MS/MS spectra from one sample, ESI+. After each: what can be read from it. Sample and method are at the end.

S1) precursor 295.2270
m/z 277.2161 (I 1.000) = C18H29O2+
m/z 111.0808 (I 0.583) = C7H11O+
m/z 81.0706 (I 0.484) = C6H9+
m/z 93.0705 (I 0.384) = C7H9+
m/z 295.2274 (I 0.362) = C18H31O3+ precursor
m/z 67.0551 (I 0.341) = C5H7+
m/z 95.0861 (I 0.310) = C7H11+
m/z 83.0862 (I 0.245) = C6H11+
m/z 55.0188 (I 0.239) = C3H3O+
m/z 107.0860 (I 0.233) = C8H11+
m/z 133.1013 (I 0.228) = C10H13+
m/z 79.0549 (I 0.222) = C6H7+
m/z 121.1015 (I 0.188) = C9H13+
m/z 91.0548 (I 0.184) = C7H7+
-> Tentative composition C18H31O3+. Retention time: 274 s.

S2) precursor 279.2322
m/z 81.0708 (I 1.000) = C6H9+
m/z 95.0863 (I 0.954) = C7H11+
m/z 67.0553 (I 0.770) = C5H7+
m/z 279.2323 (I 0.385) = C18H31O2+ precursor
m/z 109.1019 (I 0.346) = C8H13+
m/z 123.1174 (I 0.208) = C9H15+
m/z 137.1329 (I 0.147) = C10H17+
m/z 93.0707 (I 0.096) = C7H9+
m/z 69.0710 (I 0.091) = C5H9+
m/z 173.1329 (I 0.091)
m/z 107.0864 (I 0.089) = C8H11+
m/z 209.1544 (I 0.068) = C13H21O2+
m/z 121.1017 (I 0.064) = C9H13+
m/z 83.0864 (I 0.057) = C6H11+
-> The ion is C18H31O2+. Class: Fatty Acyls. Retention time: 271 s.

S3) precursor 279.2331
m/z 81.0709 (I 1.000) = C6H9+
m/z 95.0864 (I 0.937) = C7H11+
m/z 67.0553 (I 0.782) = C5H7+
m/z 109.1019 (I 0.347) = C8H13+
m/z 279.2328 (I 0.326) = C18H31O2+ precursor
m/z 123.1175 (I 0.167) = C9H15+
m/z 137.1330 (I 0.151) = C10H17+
m/z 173.1331 (I 0.084)
m/z 93.0710 (I 0.084) = C7H9+
m/z 135.1175 (I 0.083) = C10H15+
m/z 121.1022 (I 0.080) = C9H13+
m/z 151.1486 (I 0.072) = C11H19+
m/z 107.0864 (I 0.071) = C8H11+
m/z 69.0709 (I 0.066) = C5H9+
-> The ion is C18H31O2+. Class: Fatty Acyls. Retention time: 273 s.

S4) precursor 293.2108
m/z 275.2001 (I 1.000) = C18H27O2+
m/z 107.0858 (I 0.436) = C8H11+
m/z 79.0549 (I 0.432) = C6H7+
m/z 93.0704 (I 0.371) = C7H9+
m/z 105.0701 (I 0.324) = C8H9+
m/z 133.1011 (I 0.280) = C10H13+
m/z 81.0705 (I 0.272) = C6H9+
m/z 67.0550 (I 0.258) = C5H7+
m/z 119.0859 (I 0.256) = C9H11+
m/z 111.0806 (I 0.227) = C7H11O+
m/z 121.1013 (I 0.218) = C9H13+
m/z 147.1168 (I 0.216) = C11H15+
m/z 95.0858 (I 0.210) = C7H11+
m/z 149.0960 (I 0.210) = C10H13O+
-> The ion is C18H29O3+. Class: Fatty Acyls. Retention time: 267 s.

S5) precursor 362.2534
m/z 79.0548 (I 1.000) = C6H7+
m/z 81.0705 (I 0.632) = C6H9+
m/z 93.0703 (I 0.611) = C7H9+
m/z 55.0551 (I 0.528) = C4H7+
m/z 139.1119 (I 0.455) = C9H15O+
m/z 69.0706 (I 0.375) = C5H9+
m/z 67.0551 (I 0.345) = C5H7+
m/z 91.0547 (I 0.340) = C7H7+
m/z 362.2546 (I 0.255) = C18H36NO6+ precursor
m/z 85.0288 (I 0.247) = C4H5O2+
m/z 107.0855 (I 0.219) = C8H11+
m/z 57.0342 (I 0.198) = C3H5O+
m/z 95.0859 (I 0.183) = C7H11+
m/z 83.0497 (I 0.181) = C5H7O+
-> Tentative composition C18H36NO6+. Retention time: 267 s.

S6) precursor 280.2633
m/z 81.0705 (I 1.000) = C6H9+
m/z 95.0860 (I 0.912) = C7H11+
m/z 67.0550 (I 0.897) = C5H7+
m/z 109.1015 (I 0.468) = C8H13+
m/z 69.0707 (I 0.419) = C5H9+
m/z 83.0861 (I 0.327) = C6H11+
m/z 263.2371 (I 0.316) = C18H31O+
m/z 245.2261 (I 0.309) = C18H29+
m/z 82.0738 (I 0.295)
m/z 96.0894 (I 0.273)
m/z 123.1169 (I 0.267) = C9H15+
m/z 280.2636 (I 0.264) = C18H34NO+ precursor
m/z 68.0585 (I 0.241)
m/z 133.1009 (I 0.208) = C10H13+
-> Tentative composition C18H34NO+. Retention time: 268 s.

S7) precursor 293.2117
m/z 275.2005 (I 1.000) = C18H27O2+
m/z 293.2114 (I 0.335) = C18H29O3+ precursor
m/z 119.0858 (I 0.319) = C9H11+
m/z 93.0705 (I 0.305) = C7H9+
m/z 81.0707 (I 0.301) = C6H9+
m/z 79.0550 (I 0.287) = C6H7+
m/z 133.1017 (I 0.277) = C10H13+
m/z 95.0496 (I 0.264) = C6H7O+
m/z 107.0860 (I 0.260) = C8H11+
m/z 67.0551 (I 0.247) = C5H7+
m/z 105.0703 (I 0.236) = C8H9+
m/z 95.0862 (I 0.213) = C7H11+
m/z 131.0861 (I 0.197) = C10H11+
m/z 121.1017 (I 0.197) = C9H13+
-> The ion is C18H29O3+. Class: Fatty Acyls. Retention time: 270 s.

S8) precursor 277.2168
m/z 277.2166 (I 1.000) = C18H29O2+ precursor
m/z 93.0706 (I 0.547) = C7H9+
m/z 111.0810 (I 0.351) = C7H11O+
m/z 81.0707 (I 0.284) = C6H9+
m/z 107.0861 (I 0.272) = C8H11+
m/z 79.0551 (I 0.263) = C6H7+
m/z 135.1171 (I 0.215) = C10H15+
m/z 67.0552 (I 0.209) = C5H7+
m/z 95.0862 (I 0.195) = C7H11+
m/z 121.1016 (I 0.193) = C9H13+
m/z 149.1326 (I 0.189) = C11H17+
m/z 55.0189 (I 0.156) = C3H3O+
m/z 91.0550 (I 0.134) = C7H7+
m/z 83.0864 (I 0.130) = C6H11+
-> Tentative composition C18H29O2+. Retention time: 275 s.

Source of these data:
Species: Ficus exasperata
Mass spectrometer: Q Exactive
Preparation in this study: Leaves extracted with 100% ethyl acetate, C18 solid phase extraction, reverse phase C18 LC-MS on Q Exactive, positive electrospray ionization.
Sample: material: leaves; method: Q Exactive, reverse phase C18, ESI positive; extract: ethyl acetate (100%)
Title: sdiv ecometabolomics toydataset
Keywords: ecometabolomics
MassIVE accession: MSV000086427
